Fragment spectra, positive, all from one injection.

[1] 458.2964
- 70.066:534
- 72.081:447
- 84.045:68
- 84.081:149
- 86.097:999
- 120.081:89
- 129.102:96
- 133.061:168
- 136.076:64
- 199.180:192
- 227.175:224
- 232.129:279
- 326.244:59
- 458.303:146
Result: C21H40N5O6+; most likely C21H39N5O6 as [M+H]+. No structure assigned. Class: Polypeptides. Estimated probability 0.91. Energy setting: 27.5.
Fragment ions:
m/z 70.066 C4H8N+
m/z 72.081 C4H10N+
m/z 84.045 C4H6NO+
m/z 84.081 C5H10N+
m/z 86.097 C5H12N+
m/z 120.081 C8H10N+
m/z 129.102 C6H13N2O+
m/z 133.061 C4H9N2O3+
m/z 136.076 C8H10NO+
m/z 199.180 C11H23N2O+
m/z 227.175 C12H23N2O2+
m/z 232.129 C9H18N3O4+
m/z 326.244 C17H32N3O3+
m/z 458.303 C21H40N5O6+ precursor

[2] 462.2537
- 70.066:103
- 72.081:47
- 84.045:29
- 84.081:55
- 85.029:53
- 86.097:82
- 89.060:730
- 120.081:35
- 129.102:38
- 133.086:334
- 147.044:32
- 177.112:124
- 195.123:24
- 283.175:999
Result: C18H40NO12+; most likely C18H36O12 as [M+NH4]+. No structure assigned. Class: Organooxygen compounds. Estimated probability 0.96. Energy setting: 27.5.
Fragment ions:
m/z 85.029 C4H5O2+
m/z 89.060 C4H9O2+
m/z 133.086 C6H13O3+
m/z 177.112 C8H17O4+
m/z 283.175 C12H27O7+
Ranked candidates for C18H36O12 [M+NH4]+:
OCCOCCOCCOCCOCCOCCOC1OC(CO)C(O)C(O)C1O (in silico), p=0.20
other, p=0.80

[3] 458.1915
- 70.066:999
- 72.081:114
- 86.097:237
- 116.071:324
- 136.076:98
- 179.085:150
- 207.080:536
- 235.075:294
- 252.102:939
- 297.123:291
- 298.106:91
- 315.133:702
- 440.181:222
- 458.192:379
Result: Formula C23H27N3O7 ([M+H]+), rings plus double bonds: 12. No structure assigned. Energy setting: 27.5.
Fragment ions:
m/z 70.066 C4H8N+
m/z 72.081 C4H10N+
m/z 86.097 C5H12N+
m/z 116.071 C5H10NO2+
m/z 136.076 C8H10NO+
m/z 179.085 C14H11+
m/z 207.080 C15H11O+
m/z 235.075 C16H11O2+
m/z 252.102 C16H14NO2+
m/z 297.123 C17H17N2O3+
m/z 298.106 C17H16NO4+
m/z 315.133 C17H19N2O4+
m/z 440.181 C23H26N3O6+
m/z 458.192 C23H28N3O7+ precursor

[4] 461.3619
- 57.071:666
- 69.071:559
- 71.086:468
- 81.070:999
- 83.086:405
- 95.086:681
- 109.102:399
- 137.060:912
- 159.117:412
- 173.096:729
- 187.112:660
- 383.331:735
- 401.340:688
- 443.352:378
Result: The ion is C29H49O4+. Estimated probability 0.92. Energy setting: 27.5.
Fragment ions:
m/z 57.071 C4H9+
m/z 69.071 C5H9+
m/z 71.086 C5H11+
m/z 81.070 C6H9+
m/z 83.086 C6H11+
m/z 95.086 C7H11+
m/z 109.102 C8H13+
m/z 137.060 C8H9O2+
m/z 159.117 C12H15+
m/z 173.096 C12H13O+
m/z 187.112 C13H15O+
m/z 383.331 C27H43O+
m/z 401.340 C27H45O2+
m/z 443.352 C29H47O3+

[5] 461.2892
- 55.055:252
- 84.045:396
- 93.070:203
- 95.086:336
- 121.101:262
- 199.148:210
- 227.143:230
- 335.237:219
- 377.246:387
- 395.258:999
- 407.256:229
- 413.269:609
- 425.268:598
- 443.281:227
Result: The ion is C27H41O6+. Estimated probability 0.97. Energy setting: 27.5.
Fragment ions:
m/z 55.055 C4H7+
m/z 93.070 C7H9+
m/z 95.086 C7H11+
m/z 121.101 C9H13+
m/z 199.148 C15H19+
m/z 227.143 C16H19O+
m/z 335.237 C24H31O+
m/z 377.246 C26H33O2+
m/z 395.258 C26H35O3+
m/z 413.269 C26H37O4+
m/z 425.268 C27H37O4+
m/z 443.281 C27H39O5+
Ranked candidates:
Lucidenic acid N, CC(CCC(=O)O)C1CC(=O)C2(C)C3=C(C(=O)CC12C)C1(C)CCC(O)C(C)(C)C1CC3O as [M+H]+, p=0.09
CC(CCC(=O)O)C1CC(O)C2(C)C3=C(C(=O)CC12C)C1(C)CCC(O)C(C)(CO)C1CC3O as [M+H-H2O]+ (in silico), p=0.06
other, p=0.85

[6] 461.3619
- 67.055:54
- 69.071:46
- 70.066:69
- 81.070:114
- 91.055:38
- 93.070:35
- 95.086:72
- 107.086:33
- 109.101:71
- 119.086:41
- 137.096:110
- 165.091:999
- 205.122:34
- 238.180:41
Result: The ion is C29H49O4+. Class: Prenol lipids. Estimated probability 0.99. Energy setting: 27.5.
Fragment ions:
m/z 67.055 C5H7+
m/z 69.071 C5H9+
m/z 81.070 C6H9+
m/z 95.086 C7H11+
m/z 109.101 C8H13+
m/z 119.086 C9H11+
m/z 137.096 C9H13O+
m/z 165.091 C10H13O2+

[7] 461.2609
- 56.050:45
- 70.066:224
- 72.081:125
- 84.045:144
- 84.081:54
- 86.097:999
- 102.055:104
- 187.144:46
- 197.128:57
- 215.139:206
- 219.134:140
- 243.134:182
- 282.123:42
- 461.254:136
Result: C20H37N4O8+; most likely C20H36N4O8 as [M+H]+. No structure assigned. Estimated probability 0.92. Energy setting: 27.5.
Fragment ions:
m/z 56.050 C3H6N+
m/z 70.066 C4H8N+
m/z 72.081 C4H10N+
m/z 84.045 C4H6NO+
m/z 84.081 C5H10N+
m/z 86.097 C5H12N+
m/z 102.055 C4H8NO2+
m/z 187.144 C9H19N2O2+
m/z 197.128 C10H17N2O2+
m/z 215.139 C10H19N2O3+
m/z 219.134 C9H19N2O4+
m/z 243.134 C11H19N2O4+

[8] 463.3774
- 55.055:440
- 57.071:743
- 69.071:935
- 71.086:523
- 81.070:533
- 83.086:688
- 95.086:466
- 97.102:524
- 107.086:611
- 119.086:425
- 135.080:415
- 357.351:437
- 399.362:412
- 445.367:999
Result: The ion is C29H51O4+. Estimated probability 1.00. Energy setting: 27.5.
Fragment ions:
m/z 55.055 C4H7+
m/z 57.071 C4H9+
m/z 69.071 C5H9+
m/z 71.086 C5H11+
m/z 81.070 C6H9+
m/z 83.086 C6H11+
m/z 95.086 C7H11+
m/z 97.102 C7H13+
m/z 107.086 C8H11+
m/z 119.086 C9H11+
m/z 135.080 C9H11O+
m/z 357.351 C26H45+
m/z 399.362 C28H47O+
m/z 445.367 C29H49O3+
Ranked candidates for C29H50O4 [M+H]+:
Alpha-Tocospiro A, CC(=O)C1(O)C(C)=C(C)C(=O)C12CCC(C)(CCCC(C)CCCC(C)CCCC(C)C)O2, p=0.11
CC1=C2CCC(C)(CCCC(C)CCCC(C)CCCC(C)C)OC23OC3(C)C(C)(O)C1=O, p=0.07
CC1=C(CCC(C)(O)CCCC(C)CCCC(C)CCCC(C)C)C(=O)C2(C)OC2(C)C1=O, p=0.04
CC1=C(C)C(=O)C2(CCC(C)(O)CCCC(C)CCCC(C)CCCC(C)C)OC2(C)C1=O, p=0.04
other, p=0.74

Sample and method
Organism listed for the study: Carica papaya
Mass spectrometer: Q Exactive
Data set: Reference metabolome of Carica papaya, several tissues, redundant spectra removed
